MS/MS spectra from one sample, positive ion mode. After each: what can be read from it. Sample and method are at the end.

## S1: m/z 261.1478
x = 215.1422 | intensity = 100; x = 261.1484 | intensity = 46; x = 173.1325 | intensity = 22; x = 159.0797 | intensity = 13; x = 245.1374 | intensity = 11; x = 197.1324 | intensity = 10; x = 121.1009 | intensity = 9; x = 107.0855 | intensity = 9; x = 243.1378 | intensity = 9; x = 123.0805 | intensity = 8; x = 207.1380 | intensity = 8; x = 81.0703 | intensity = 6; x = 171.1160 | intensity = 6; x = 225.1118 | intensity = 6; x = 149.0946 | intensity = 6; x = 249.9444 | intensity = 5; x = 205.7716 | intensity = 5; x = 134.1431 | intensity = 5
Ion C16H21O3+, likely [M+H]+ of C16H20O3; structure open. Retention 479 s.
Peaks: 261.1484 = C16H21O3+ precursor; 243.1378 = C16H19O2+ (H2O lost); 215.1422 = C15H19O+ (CH2O2 lost); 207.1380 = C13H19O2+ (C3H2O lost); 197.1324 = C15H17+ (CH2O2 + H2O lost); 173.1325 = C13H17+ (C3H4O3 lost); 171.1160 = C13H15+ (C3H6O3 lost); 159.0797 = C11H11O+; 123.0805 = C8H11O+; 121.1009 = C9H13+; 107.0855 = C8H11+; 81.0703 = C6H9+
Candidates for C16H20O3 [M+H]+, with the chance of each: 19% Cc1coc2c1C1(C)OC(=O)C3CCCC(C2)C31C; 6% C=C1C(=O)OC2C1CCC(C=O)=CCCC1(C)CC21; 5% CC1=C2C3=C(C)C(=O)OC3(C)CCC(C)C2CC1=O; 4% CC1=C2C3OC(=O)C(C)(C)C3CCC2(C)C=CC1=O; 66% something else

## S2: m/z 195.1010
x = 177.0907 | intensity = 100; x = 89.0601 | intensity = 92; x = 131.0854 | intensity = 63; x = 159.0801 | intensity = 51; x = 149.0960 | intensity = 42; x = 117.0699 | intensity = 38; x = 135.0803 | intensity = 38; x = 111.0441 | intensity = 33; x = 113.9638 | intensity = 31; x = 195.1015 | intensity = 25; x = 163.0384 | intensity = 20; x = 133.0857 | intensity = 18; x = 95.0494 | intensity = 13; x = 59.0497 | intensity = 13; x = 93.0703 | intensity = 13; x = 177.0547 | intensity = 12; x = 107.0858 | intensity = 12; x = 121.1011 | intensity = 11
The ion is C11H15O3+. Retention 482 s.
Peaks: 195.1015 = C11H15O3+ precursor; 177.0907 = C11H13O2+ (H2O lost); 159.0801 = C11H11O+ (2 H2O lost); 149.0960 = C10H13O+ (CH2O2 lost); 135.0803 = C9H11O+ (C2H4O2 lost); 131.0854 = C10H11+ (CH2O2 + H2O lost); 121.1011 = C9H13+ (C2H2O3 lost); 117.0699 = C9H9+ (C2H6O3 lost); 111.0441 = C6H7O2+ (C5H8O lost); 107.0858 = C8H11+ (C3H4O3 lost); 95.0494 = C6H7O+; 93.0703 = C7H9+; 59.0497 = C3H7O+

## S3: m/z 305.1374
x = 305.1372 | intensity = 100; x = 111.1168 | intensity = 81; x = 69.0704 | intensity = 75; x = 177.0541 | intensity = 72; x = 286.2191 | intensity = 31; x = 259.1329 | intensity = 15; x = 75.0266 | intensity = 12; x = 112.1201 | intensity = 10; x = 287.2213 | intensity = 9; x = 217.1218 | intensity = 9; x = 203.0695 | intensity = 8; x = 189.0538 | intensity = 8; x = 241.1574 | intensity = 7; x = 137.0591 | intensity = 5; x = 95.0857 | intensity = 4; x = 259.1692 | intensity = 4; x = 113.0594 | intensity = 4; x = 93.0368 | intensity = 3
Ion C17H21O5+, likely [M+H]+ of C17H20O5; structure open. Retention 490 s.
Peaks: 305.1372 = C17H21O5+ precursor; 259.1329 = C16H19O3+ (CH2O2 lost); 217.1218 = C14H17O2+ (C3H4O3 lost); 203.0695 = C12H11O3+; 189.0538 = C11H9O3+; 177.0541 = C10H9O3+; 137.0591 = C8H9O2+; 113.0594 = C6H9O2+; 111.1168 = C8H15+; 95.0857 = C7H11+; 69.0704 = C5H9+
Candidates for C17H20O5 [M+H]+, with the chance of each: 13% CC1(C(=O)O)CCCC2(C)c3ccc(O)c(O)c3C(=O)CC12 (in silico); 87% something else

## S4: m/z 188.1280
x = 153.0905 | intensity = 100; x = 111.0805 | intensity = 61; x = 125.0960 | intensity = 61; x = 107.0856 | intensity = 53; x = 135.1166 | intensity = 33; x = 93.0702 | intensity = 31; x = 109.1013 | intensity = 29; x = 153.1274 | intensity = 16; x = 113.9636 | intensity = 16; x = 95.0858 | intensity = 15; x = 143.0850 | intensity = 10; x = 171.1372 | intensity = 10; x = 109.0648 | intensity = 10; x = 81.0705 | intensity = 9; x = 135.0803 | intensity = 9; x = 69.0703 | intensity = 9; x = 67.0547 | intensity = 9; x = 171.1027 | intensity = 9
Ion C9H18NO3+, likely [M+NH4]+ of C9H14O3; structure open. Retention 462 s.
Peaks: 153.0905 = C9H13O2+ (H2O + NH3 lost); 135.0803 = C9H11O+ (2 H2O + NH3 lost); 125.0960 = C8H13O+ (CH5NO2 lost); 111.0805 = C7H11O+ (C2H7NO2 lost); 109.1013 = C8H13+ (CH5NO3 lost); 109.0648 = C7H9O+ (C2H9NO2 lost); 107.0856 = C8H11+ (CH7NO3 lost); 95.0858 = C7H11+ (C2H7NO3 lost); 93.0702 = C7H9+ (C2H9NO3 lost); 81.0705 = C6H9+; 69.0703 = C5H9+; 67.0547 = C5H7+

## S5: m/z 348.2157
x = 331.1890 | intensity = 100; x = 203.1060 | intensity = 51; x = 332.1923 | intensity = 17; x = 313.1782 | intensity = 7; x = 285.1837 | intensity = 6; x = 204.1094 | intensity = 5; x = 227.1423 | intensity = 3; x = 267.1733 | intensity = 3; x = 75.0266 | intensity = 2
Ion C20H30NO4+, likely [M+NH4]+ of C20H26O4; structure open. Retention 513 s.
Peaks: 331.1890 = C20H27O4+ (NH3 lost); 313.1782 = C20H25O3+ (H2O + NH3 lost); 285.1837 = C19H25O2+ (CH5NO2 lost); 203.1060 = C13H15O2+
Candidates for C20H26O4 [M+NH4]+, with the chance of each: 17% 15-Hydroxy-7-oxodehydroabietic acid, CC(C)(O)c1ccc2c(c1)C(=O)CC1C(C)(C(=O)O)CCCC21C; 83% something else

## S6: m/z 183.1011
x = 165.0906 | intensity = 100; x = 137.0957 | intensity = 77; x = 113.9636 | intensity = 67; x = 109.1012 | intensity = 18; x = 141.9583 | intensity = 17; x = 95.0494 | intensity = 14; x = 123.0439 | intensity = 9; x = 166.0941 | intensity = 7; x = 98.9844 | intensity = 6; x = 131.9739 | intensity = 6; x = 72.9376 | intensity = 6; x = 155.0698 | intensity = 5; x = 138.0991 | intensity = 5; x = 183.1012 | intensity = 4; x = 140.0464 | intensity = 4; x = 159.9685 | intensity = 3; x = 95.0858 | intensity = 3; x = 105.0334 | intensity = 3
Ion C10H15O3+, likely [M+H]+ of C10H14O3; structure open. Retention 466 s.
Peaks: 183.1012 = C10H15O3+ precursor; 165.0906 = C10H13O2+ (H2O lost); 155.0698 = C8H11O3+ (C2H4 lost); 137.0957 = C9H13O+ (CH2O2 lost); 123.0439 = C7H7O2+ (C3H8O lost); 109.1012 = C8H13+ (C2H2O3 lost); 95.0494 = C6H7O+ (C4H8O2 lost)

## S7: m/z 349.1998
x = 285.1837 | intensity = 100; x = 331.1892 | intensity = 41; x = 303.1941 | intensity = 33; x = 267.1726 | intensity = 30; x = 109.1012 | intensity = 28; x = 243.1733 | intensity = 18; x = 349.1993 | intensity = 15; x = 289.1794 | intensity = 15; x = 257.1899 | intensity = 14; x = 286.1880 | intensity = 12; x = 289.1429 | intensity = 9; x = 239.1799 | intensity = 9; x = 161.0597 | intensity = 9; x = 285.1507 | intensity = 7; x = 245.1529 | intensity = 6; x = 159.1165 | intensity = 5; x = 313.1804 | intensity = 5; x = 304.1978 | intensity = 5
Ion C20H29O5+, likely [M+H]+ of C20H28O5; structure open. Retention 483 s.
Peaks: 349.1993 = C20H29O5+ precursor; 331.1892 = C20H27O4+ (H2O lost); 313.1804 = C20H25O3+ (2 H2O lost); 303.1941 = C19H27O3+ (CH2O2 lost); 289.1794 = C18H25O3+ (C2H4O2 lost); 289.1429 = C17H21O4+ (C3H8O lost); 285.1837 = C19H25O2+ (CH2O2 + H2O lost); 267.1726 = C19H23O+ (CH6O4 lost); 257.1899 = C18H25O+ (C2H4O4 lost); 245.1529 = C16H21O2+; 243.1733 = C17H23O+; 239.1799 = C18H23+; 161.0597 = C10H9O2+; 159.1165 = C12H15+; 109.1012 = C8H13+

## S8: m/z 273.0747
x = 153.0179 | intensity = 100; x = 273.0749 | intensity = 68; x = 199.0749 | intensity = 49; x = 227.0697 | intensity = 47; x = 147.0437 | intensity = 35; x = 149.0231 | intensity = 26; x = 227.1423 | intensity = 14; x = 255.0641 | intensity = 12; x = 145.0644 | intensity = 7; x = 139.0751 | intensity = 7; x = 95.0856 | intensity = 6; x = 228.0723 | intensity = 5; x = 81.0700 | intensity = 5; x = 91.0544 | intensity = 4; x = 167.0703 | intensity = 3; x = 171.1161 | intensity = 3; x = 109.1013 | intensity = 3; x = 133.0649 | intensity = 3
Formula C15H12O5, ion [M+H]+. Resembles Pinobanksin (O=C1c2c(O)cc(O)cc2OC(c2ccccc2)C1O) but not peak for peak; possibly an isomer. Could also be O=C1C(O)c2c(O)cc(O)cc2OC1c1ccccc1. Retention 517 s.
Peaks: 273.0749 = C15H13O5+ precursor; 255.0641 = C15H11O4+ (H2O lost); 227.0697 = C14H11O3+ (CH2O2 lost); 199.0749 = C13H11O2+ (C2H2O3 lost); 153.0179 = C7H5O4+; 149.0231 = C8H5O3+; 91.0544 = C7H7+

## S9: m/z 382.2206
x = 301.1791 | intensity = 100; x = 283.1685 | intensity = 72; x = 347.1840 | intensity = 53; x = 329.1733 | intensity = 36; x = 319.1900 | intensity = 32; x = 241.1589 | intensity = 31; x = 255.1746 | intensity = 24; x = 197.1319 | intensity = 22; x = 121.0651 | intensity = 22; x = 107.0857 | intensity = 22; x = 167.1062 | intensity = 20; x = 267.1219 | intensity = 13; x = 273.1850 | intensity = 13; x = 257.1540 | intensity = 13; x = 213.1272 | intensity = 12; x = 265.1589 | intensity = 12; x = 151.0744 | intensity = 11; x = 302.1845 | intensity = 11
Ion C20H32NO6+, likely [M+NH4]+ of C20H28O6; structure open. Retention 494 s.
Peaks: 347.1840 = C20H27O5+ (H2O + NH3 lost); 329.1733 = C20H25O4+ (2 H2O + NH3 lost); 319.1900 = C19H27O4+ (CH5NO2 lost); 301.1791 = C19H25O3+ (CH7NO3 lost); 283.1685 = C19H23O2+ (CH9NO4 lost); 273.1850 = C18H25O2+; 267.1219 = C14H19O5+; 265.1589 = C19H21O+; 257.1540 = C17H21O2+; 255.1746 = C18H23O+; 241.1589 = C17H21O+; 197.1319 = C15H17+; 167.1062 = C10H15O2+; 151.0744 = C9H11O2+; 121.0651 = C8H9O+; 107.0857 = C8H11+

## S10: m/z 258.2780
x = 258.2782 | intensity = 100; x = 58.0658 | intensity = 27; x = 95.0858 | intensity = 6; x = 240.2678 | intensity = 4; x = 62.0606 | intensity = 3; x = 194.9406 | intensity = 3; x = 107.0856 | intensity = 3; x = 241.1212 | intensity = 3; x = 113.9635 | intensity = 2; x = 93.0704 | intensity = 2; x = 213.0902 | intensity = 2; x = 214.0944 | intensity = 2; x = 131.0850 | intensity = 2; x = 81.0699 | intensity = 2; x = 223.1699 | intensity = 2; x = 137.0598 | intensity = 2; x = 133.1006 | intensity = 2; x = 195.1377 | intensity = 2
The ion is C16H36NO+. Retention 493 s.
Peaks: 258.2782 = C16H36NO+ precursor; 240.2678 = C16H34N+ (H2O lost); 95.0858 = C7H11+; 81.0699 = C6H9+; 62.0606 = C2H8NO+; 58.0658 = C3H8N+

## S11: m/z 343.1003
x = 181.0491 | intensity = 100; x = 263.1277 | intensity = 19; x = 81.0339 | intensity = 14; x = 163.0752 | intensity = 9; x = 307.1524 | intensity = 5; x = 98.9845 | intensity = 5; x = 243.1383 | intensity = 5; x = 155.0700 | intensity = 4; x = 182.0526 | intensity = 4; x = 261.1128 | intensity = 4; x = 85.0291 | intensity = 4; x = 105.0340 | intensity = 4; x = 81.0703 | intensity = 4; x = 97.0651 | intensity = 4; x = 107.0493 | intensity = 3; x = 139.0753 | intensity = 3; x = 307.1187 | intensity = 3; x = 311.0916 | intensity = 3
The ion is C15H19O9+. Retention 474 s.
Peaks: 181.0491 = C9H9O4+; 163.0752 = C10H11O2+; 155.0700 = C8H11O3+; 81.0339 = C5H5O+
Candidates for C15H20O10 [M+H-H2O]+, with the chance of each: 21% COc1cc(C(=O)OCC2OC(O)C(O)C(O)C2O)cc(OC)c1O; 5% Benzoic acid + 1O, 2MeO, O-Hex, COc1cc(C(=O)OC2OC(CO)C(O)C(O)C2O)cc(OC)c1O; 4% syringoylglucose, COc1cc(C(=O)C(=O)C(O)C(O)C(O)C(O)CO)cc(OC)c1O; 70% something else

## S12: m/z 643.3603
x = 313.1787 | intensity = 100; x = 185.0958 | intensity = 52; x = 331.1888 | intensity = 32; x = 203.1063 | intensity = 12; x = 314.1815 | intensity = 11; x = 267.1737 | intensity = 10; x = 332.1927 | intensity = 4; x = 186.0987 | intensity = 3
The ion is C40H51O7+. Another ion of the same compound would help confirm this. Retention 515 s.
Peaks: 331.1888 = C20H27O4+; 313.1787 = C20H25O3+; 267.1737 = C19H23O+; 203.1063 = C13H15O2+; 185.0958 = C13H13O+

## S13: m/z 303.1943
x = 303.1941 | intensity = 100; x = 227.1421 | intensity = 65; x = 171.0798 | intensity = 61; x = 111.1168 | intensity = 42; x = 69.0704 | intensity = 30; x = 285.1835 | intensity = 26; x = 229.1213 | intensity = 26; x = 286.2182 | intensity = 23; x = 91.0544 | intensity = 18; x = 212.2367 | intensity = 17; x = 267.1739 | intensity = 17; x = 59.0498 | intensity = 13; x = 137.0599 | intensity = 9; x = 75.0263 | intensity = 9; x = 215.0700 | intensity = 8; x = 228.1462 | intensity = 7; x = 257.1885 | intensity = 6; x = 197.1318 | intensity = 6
The ion is C19H27O3+. Retention 497 s.
Peaks: 303.1941 = C19H27O3+ precursor; 285.1835 = C19H25O2+ (H2O lost); 267.1739 = C19H23O+ (2 H2O lost); 257.1885 = C18H25O+ (CH2O2 lost); 229.1213 = C15H17O2+ (C4H10O lost); 227.1421 = C16H19O+ (C3H8O2 lost); 197.1318 = C15H17+; 171.0798 = C12H11O+; 137.0599 = C8H9O2+; 111.1168 = C8H15+; 91.0544 = C7H7+; 69.0704 = C5H9+; 59.0498 = C3H7O+

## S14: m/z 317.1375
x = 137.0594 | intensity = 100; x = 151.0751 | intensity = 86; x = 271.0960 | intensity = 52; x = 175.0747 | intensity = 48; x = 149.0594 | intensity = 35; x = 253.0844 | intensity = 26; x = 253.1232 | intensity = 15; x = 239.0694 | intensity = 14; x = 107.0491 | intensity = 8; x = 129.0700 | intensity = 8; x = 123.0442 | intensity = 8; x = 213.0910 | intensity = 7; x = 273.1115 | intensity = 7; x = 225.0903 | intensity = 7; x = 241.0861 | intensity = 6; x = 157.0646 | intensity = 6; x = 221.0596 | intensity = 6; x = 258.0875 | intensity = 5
The ion is C18H21O5+. Retention 463 s.
Peaks: 273.1115 = C16H17O4+ (C2H4O lost); 271.0960 = C16H15O4+ (C2H6O lost); 253.1232 = C17H17O2+ (CH2O2 + H2O lost); 253.0844 = C16H13O3+ (C2H8O2 lost); 241.0861 = C15H13O3+ (C3H8O2 lost); 239.0694 = C15H11O3+ (C3H10O2 lost); 225.0903 = C15H13O2+ (C3H8O3 lost); 221.0596 = C15H9O2+ (C3H12O3 lost); 213.0910 = C14H13O2+; 175.0747 = C11H11O2+; 157.0646 = C11H9O+; 151.0751 = C9H11O2+; 149.0594 = C9H9O2+; 137.0594 = C8H9O2+; 129.0700 = C10H9+; 123.0442 = C7H7O2+; 107.0491 = C7H7O+

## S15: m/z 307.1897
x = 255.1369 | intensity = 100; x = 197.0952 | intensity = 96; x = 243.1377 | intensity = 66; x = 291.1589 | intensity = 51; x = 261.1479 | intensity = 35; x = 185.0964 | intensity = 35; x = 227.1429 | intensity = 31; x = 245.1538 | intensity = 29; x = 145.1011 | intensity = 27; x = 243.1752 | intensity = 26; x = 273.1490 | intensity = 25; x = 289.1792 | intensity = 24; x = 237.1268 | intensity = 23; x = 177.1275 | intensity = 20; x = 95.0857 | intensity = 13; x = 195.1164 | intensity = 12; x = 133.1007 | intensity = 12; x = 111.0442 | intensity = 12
The ion is C18H27O4+. Retention 495 s.
Peaks: 291.1589 = C17H23O4+ (CH4 lost); 289.1792 = C18H25O3+ (H2O lost); 273.1490 = C17H21O3+ (CH6O lost); 261.1479 = C16H21O3+ (C2H6O lost); 255.1369 = C17H19O2+ (CH8O2 lost); 245.1538 = C16H21O2+ (C2H6O2 lost); 243.1752 = C17H23O+ (CH2O2 + H2O lost); 243.1377 = C16H19O2+ (C2H8O2 lost); 237.1268 = C17H17O+ (CH10O3 lost); 227.1429 = C16H19O+ (C2H8O3 lost); 195.1164 = C15H15+; 177.1275 = C12H17O+; 145.1011 = C11H13+; 133.1007 = C10H13+; 111.0442 = C6H7O2+; 95.0857 = C7H11+

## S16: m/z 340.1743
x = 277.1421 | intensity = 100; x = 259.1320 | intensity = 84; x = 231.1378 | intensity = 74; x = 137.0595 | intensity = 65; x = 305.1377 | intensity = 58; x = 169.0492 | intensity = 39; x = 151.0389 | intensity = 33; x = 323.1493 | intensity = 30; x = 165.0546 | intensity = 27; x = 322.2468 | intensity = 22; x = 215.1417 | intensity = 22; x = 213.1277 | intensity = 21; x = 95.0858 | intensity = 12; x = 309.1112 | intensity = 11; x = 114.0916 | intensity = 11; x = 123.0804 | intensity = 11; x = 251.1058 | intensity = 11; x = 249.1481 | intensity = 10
The ion is C17H26NO6+. Retention 492 s.
Peaks: 323.1493 = C17H23O6+ (NH3 lost); 305.1377 = C17H21O5+ (H2O + NH3 lost); 277.1421 = C16H21O4+ (CH5NO2 lost); 259.1320 = C16H19O3+ (CH7NO3 lost); 251.1058 = C17H15O2+ (H11NO4 lost); 249.1481 = C15H21O3+ (C2H5NO3 lost); 231.1378 = C15H19O2+; 215.1417 = C15H19O+; 213.1277 = C15H17O+; 169.0492 = C8H9O4+; 165.0546 = C9H9O3+; 151.0389 = C8H7O3+; 137.0595 = C8H9O2+; 123.0804 = C8H11O+; 95.0858 = C7H11+

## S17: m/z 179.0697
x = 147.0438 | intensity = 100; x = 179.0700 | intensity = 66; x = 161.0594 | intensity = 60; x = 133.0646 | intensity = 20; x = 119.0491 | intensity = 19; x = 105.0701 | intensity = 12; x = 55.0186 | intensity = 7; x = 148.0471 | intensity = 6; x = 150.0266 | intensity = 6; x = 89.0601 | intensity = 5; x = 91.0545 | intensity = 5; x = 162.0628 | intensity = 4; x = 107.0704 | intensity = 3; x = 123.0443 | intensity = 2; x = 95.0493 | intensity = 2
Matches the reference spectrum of Coniferyl aldehyde. Formula C10H10O3, ion [M+H]+, structure O(C)c1cc(C=CC=O)ccc1O. Retention 485 s.
Peaks: 179.0700 = C10H11O3+ precursor; 161.0594 = C10H9O2+ (H2O lost); 147.0438 = C9H7O2+ coumaroyl acylium; 133.0646 = C9H9O+ (CH2O2 lost); 123.0443 = C7H7O2+ (C3H4O lost); 119.0491 = C8H7O+ (C2H4O2 lost); 105.0701 = C8H9+ (C2H2O3 lost); 95.0493 = C6H7O+ (C4H4O2 lost); 91.0545 = C7H7+ benzyl/tropylium; 55.0186 = C3H3O+

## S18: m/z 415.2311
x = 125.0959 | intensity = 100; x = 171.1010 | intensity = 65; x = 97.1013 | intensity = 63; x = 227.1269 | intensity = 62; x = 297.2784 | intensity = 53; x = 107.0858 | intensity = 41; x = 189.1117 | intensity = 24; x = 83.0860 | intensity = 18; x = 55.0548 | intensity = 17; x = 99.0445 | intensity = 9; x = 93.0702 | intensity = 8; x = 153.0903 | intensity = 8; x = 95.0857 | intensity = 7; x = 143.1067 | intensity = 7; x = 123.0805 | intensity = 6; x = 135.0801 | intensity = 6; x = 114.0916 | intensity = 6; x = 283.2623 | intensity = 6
The ion is C21H35O8+. Retention 507 s.
Peaks: 283.2623 = C18H35O2+; 227.1269 = C12H19O4+; 189.1117 = C9H17O4+; 171.1010 = C9H15O3+; 153.0903 = C9H13O2+; 143.1067 = C8H15O2+; 135.0801 = C9H11O+; 125.0959 = C8H13O+; 123.0805 = C8H11O+; 107.0858 = C8H11+; 99.0445 = C5H7O2+; 97.1013 = C7H13+; 95.0857 = C7H11+; 93.0702 = C7H9+; 83.0860 = C6H11+; 55.0548 = C4H7+

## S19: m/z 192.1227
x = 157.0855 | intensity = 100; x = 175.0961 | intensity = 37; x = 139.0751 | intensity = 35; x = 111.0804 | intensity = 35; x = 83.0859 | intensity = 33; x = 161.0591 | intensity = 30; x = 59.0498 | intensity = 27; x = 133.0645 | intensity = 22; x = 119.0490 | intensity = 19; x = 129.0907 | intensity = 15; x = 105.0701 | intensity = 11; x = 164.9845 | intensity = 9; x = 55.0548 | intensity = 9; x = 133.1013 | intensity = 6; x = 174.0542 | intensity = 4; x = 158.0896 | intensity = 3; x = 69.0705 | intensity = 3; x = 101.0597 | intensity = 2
Ion C8H18NO4+, likely [M+NH4]+ of C8H14O4; structure open. Retention 461 s.
Peaks: 175.0961 = C8H15O4+ (NH3 lost); 157.0855 = C8H13O3+ (H2O + NH3 lost); 139.0751 = C8H11O2+ (2 H2O + NH3 lost); 129.0907 = C7H13O2+ (CH5NO2 lost); 111.0804 = C7H11O+ (CH7NO3 lost); 83.0859 = C6H11+; 59.0498 = C3H7O+; 55.0548 = C4H7+

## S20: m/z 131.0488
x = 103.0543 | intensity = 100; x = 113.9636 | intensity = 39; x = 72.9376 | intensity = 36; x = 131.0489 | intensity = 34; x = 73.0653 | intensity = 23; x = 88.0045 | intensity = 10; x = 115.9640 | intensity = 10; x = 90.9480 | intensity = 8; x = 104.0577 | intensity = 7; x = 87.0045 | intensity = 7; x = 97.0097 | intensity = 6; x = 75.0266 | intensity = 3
The ion is C9H7O+. Retention 459 s.
Peaks: 131.0489 = C9H7O+ precursor; 103.0543 = C8H7+ (CO lost)

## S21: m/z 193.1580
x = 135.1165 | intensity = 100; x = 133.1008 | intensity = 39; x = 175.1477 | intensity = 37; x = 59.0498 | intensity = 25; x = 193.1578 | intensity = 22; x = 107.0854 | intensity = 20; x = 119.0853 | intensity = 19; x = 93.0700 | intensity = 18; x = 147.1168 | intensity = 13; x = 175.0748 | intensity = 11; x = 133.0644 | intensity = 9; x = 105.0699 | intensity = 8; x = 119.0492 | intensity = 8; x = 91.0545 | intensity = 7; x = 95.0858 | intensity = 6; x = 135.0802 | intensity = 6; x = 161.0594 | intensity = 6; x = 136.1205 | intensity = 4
The ion is C13H21O+. Retention 502 s.
Peaks: 193.1578 = C13H21O+ precursor; 175.1477 = C13H19+ (H2O lost); 147.1168 = C11H15+ (C2H6O lost); 135.1165 = C10H15+ (C3H6O lost); 135.0802 = C9H11O+ (C4H10 lost); 133.1008 = C10H13+ (C3H8O lost); 119.0853 = C9H11+ (C4H10O lost); 107.0854 = C8H11+ (C5H10O lost); 105.0699 = C8H9+ (C5H12O lost); 95.0858 = C7H11+ (C6H10O lost); 93.0700 = C7H9+; 91.0545 = C7H7+; 59.0498 = C3H7O+

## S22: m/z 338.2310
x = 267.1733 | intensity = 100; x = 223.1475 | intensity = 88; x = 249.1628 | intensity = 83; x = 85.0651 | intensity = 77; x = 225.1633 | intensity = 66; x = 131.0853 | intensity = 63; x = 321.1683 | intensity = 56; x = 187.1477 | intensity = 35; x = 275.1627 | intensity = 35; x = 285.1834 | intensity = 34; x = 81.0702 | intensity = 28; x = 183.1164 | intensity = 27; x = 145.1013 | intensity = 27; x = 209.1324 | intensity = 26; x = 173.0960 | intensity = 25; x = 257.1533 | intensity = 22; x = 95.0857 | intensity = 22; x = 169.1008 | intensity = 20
Ion C19H32NO4+, likely [M+NH4]+ of C19H28O4; structure open. Retention 498 s.
Peaks: 285.1834 = C19H25O2+ (2 H2O + NH3 lost); 275.1627 = C17H23O3+ (C2H9NO lost); 267.1733 = C19H23O+ (H9NO3 lost); 257.1533 = C17H21O2+ (C2H11NO2 lost); 249.1628 = C19H21+ (H11NO4 lost); 225.1633 = C17H21+; 223.1475 = C17H19+; 209.1324 = C16H17+; 187.1477 = C14H19+; 183.1164 = C14H15+; 173.0960 = C12H13O+; 169.1008 = C13H13+; 145.1013 = C11H13+; 131.0853 = C10H11+; 95.0857 = C7H11+; 85.0651 = C5H9O+; 81.0702 = C6H9+
Candidates for C19H28O4 [M+NH4]+, with the chance of each: 8% Monacolin J, CC1C=C2C=CC(C)C(CCC3CC(O)CC(=O)O3)C2C(O)C1; 7% CC12CCC(O)CC1=CC(O)C1C2CCC2(C)C(=O)CC(O)C12; 6% CC12CC(O)C3C(C(O)C=C4CC(O)CCC43C)C1CCC2=O; 79% something else

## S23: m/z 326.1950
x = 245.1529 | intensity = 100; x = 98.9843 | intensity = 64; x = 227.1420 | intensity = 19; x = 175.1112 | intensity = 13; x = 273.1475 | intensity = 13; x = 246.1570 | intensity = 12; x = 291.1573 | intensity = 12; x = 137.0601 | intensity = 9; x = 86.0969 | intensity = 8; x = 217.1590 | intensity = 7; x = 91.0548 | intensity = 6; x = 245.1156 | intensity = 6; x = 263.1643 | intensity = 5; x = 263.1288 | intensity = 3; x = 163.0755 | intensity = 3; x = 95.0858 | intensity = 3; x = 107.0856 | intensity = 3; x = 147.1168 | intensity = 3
Ion C17H28NO5+, likely [M+NH4]+ of C17H24O5; structure open. Retention 486 s.
Peaks: 291.1573 = C17H23O4+ (H2O + NH3 lost); 273.1475 = C17H21O3+ (2 H2O + NH3 lost); 263.1643 = C16H23O3+ (CH5NO2 lost); 245.1529 = C16H21O2+ (CH7NO3 lost); 245.1156 = C15H17O3+ (C2H11NO2 lost); 227.1420 = C16H19O+ (CH9NO4 lost); 217.1590 = C15H21O+; 175.1112 = C12H15O+; 137.0601 = C8H9O2+; 91.0548 = C7H7+

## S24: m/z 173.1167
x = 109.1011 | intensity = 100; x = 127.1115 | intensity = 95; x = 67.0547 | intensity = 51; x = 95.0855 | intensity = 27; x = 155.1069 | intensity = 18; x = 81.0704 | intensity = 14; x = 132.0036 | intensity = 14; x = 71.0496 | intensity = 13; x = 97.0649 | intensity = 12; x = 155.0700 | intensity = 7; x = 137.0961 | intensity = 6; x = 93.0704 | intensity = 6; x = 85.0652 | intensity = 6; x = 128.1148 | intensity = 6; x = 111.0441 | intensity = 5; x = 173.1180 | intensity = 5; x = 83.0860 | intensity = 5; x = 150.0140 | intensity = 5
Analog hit: Sebacic acid | O=C(O)CCCCCCCCC(=O)O | [M+H-H2O]+ | delta -12.0000 | -C. (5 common, 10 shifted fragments) That gives C9H17O3+. The formula is firmer than the structure. Retention 495 s.
Peaks: 173.1180 = C9H17O3+ precursor; 155.1069 = C9H15O2+ (H2O lost); 137.0961 = C9H13O+ (2 H2O lost); 127.1115 = C8H15O+ (CH2O2 lost); 109.1011 = C8H13+ (CH2O2 + H2O lost); 97.0649 = C6H9O+ (C3H8O2 lost); 95.0855 = C7H11+ (C2H6O3 lost); 93.0704 = C7H9+ (C2H8O3 lost); 85.0652 = C5H9O+ (C4H8O2 lost); 83.0860 = C6H11+ (C3H6O3 lost); 81.0704 = C6H9+ (C3H8O3 lost); 71.0496 = C4H7O+; 67.0547 = C5H7+

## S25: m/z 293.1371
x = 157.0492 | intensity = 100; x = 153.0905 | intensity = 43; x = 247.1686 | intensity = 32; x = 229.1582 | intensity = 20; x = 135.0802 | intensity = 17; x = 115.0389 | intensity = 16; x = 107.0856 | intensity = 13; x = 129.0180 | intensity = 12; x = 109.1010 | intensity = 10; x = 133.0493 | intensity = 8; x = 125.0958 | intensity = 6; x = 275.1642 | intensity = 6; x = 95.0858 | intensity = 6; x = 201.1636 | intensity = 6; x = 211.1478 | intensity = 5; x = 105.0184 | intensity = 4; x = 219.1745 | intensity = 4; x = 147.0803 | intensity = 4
The ion is C16H21O5+. Retention 503 s.
Peaks: 157.0492 = C7H9O4+; 153.0905 = C9H13O2+; 135.0802 = C9H11O+; 133.0493 = C5H9O4+; 129.0180 = C5H5O4+; 125.0958 = C8H13O+; 115.0389 = C5H7O3+; 109.1010 = C8H13+; 107.0856 = C8H11+; 105.0184 = C3H5O4+; 95.0858 = C7H11+

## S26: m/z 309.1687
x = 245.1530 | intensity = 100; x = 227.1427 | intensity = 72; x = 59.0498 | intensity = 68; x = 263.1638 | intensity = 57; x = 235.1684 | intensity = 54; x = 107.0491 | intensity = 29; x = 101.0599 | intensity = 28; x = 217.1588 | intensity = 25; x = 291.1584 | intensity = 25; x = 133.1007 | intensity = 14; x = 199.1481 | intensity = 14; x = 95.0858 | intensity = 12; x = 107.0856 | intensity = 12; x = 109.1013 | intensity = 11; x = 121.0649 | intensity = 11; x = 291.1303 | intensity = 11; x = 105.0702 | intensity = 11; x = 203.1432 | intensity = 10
Ion C17H25O5+, likely [M+H]+ of C17H24O5; structure open. Retention 471 s.
Peaks: 291.1584 = C17H23O4+ (H2O lost); 263.1638 = C16H23O3+ (CH2O2 lost); 245.1530 = C16H21O2+ (CH2O2 + H2O lost); 235.1684 = C15H23O2+ (C2H2O3 lost); 227.1427 = C16H19O+ (CH6O4 lost); 217.1588 = C15H21O+ (C2H4O4 lost); 203.1432 = C14H19O+; 199.1481 = C15H19+; 133.1007 = C10H13+; 121.0649 = C8H9O+; 109.1013 = C8H13+; 107.0856 = C8H11+; 107.0491 = C7H7O+; 105.0702 = C8H9+; 101.0599 = C5H9O2+; 95.0858 = C7H11+; 59.0498 = C3H7O+

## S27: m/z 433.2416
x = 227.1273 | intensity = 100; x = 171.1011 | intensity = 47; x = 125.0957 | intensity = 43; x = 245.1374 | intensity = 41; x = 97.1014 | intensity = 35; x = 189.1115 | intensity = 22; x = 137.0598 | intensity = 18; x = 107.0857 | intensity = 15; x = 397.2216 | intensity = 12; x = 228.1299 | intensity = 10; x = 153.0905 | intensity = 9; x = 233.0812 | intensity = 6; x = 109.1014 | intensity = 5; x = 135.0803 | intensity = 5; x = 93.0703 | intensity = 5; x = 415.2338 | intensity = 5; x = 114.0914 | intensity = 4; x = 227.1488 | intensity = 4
Ion formula probably C21H37O9+. Retention 511 s.
Peaks: 415.2338 = C21H35O8+ (H2O lost); 397.2216 = C21H33O7+ (2 H2O lost); 245.1374 = C12H21O5+; 233.0812 = C13H13O4+; 227.1273 = C12H19O4+; 189.1115 = C9H17O4+; 171.1011 = C9H15O3+; 153.0905 = C9H13O2+; 137.0598 = C8H9O2+; 135.0803 = C9H11O+; 125.0957 = C8H13O+; 109.1014 = C8H13+; 107.0857 = C8H11+; 97.1014 = C7H13+; 93.0703 = C7H9+

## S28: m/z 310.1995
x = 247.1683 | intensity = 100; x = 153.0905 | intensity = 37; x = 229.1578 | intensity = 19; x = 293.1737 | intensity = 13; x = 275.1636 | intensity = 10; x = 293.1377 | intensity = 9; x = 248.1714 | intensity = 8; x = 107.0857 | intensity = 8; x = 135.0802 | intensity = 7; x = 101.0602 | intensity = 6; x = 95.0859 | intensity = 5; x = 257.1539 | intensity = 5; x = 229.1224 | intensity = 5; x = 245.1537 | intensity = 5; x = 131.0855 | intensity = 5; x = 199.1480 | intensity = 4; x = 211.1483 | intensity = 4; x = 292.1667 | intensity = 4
The ion is C17H28NO4+. Retention 500 s.
Peaks: 293.1737 = C17H25O4+ (NH3 lost); 275.1636 = C17H23O3+ (H2O + NH3 lost); 257.1539 = C17H21O2+ (2 H2O + NH3 lost); 247.1683 = C16H23O2+ (CH5NO2 lost); 245.1537 = C16H21O2+ (CH7NO2 lost); 229.1578 = C16H21O+ (CH7NO3 lost); 229.1224 = C15H17O2+ (C2H11NO2 lost); 211.1483 = C16H19+ (CH9NO4 lost); 199.1480 = C15H19+; 153.0905 = C9H13O2+; 135.0802 = C9H11O+; 131.0855 = C10H11+; 107.0857 = C8H11+; 101.0602 = C5H9O2+; 95.0859 = C7H11+

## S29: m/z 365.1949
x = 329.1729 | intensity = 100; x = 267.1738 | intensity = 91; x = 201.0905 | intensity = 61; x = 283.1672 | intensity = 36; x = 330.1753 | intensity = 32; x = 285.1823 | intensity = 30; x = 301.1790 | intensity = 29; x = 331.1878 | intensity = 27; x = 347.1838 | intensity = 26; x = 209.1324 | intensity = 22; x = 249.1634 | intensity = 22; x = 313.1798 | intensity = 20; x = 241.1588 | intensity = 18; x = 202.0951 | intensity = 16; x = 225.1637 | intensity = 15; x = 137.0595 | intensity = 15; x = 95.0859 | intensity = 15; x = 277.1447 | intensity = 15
Ion C20H29O6+, likely [M+H]+ of C20H28O6; structure open. Retention 490 s.
Peaks: 347.1838 = C20H27O5+ (H2O lost); 329.1729 = C20H25O4+ (2 H2O lost); 301.1790 = C19H25O3+ (CH2O2 + H2O lost); 283.1672 = C19H23O2+ (CH6O4 lost); 277.1447 = C16H21O4+ (C4H8O2 lost); 267.1738 = C19H23O+ (CH6O5 lost); 249.1634 = C19H21+; 241.1588 = C17H21O+; 225.1637 = C17H21+; 201.0905 = C13H13O2+; 137.0595 = C8H9O2+; 95.0859 = C7H11+

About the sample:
Listed for the study as a whole: Bacteria, Fungi
Mass spectrometer: Q Exactive Plus
Run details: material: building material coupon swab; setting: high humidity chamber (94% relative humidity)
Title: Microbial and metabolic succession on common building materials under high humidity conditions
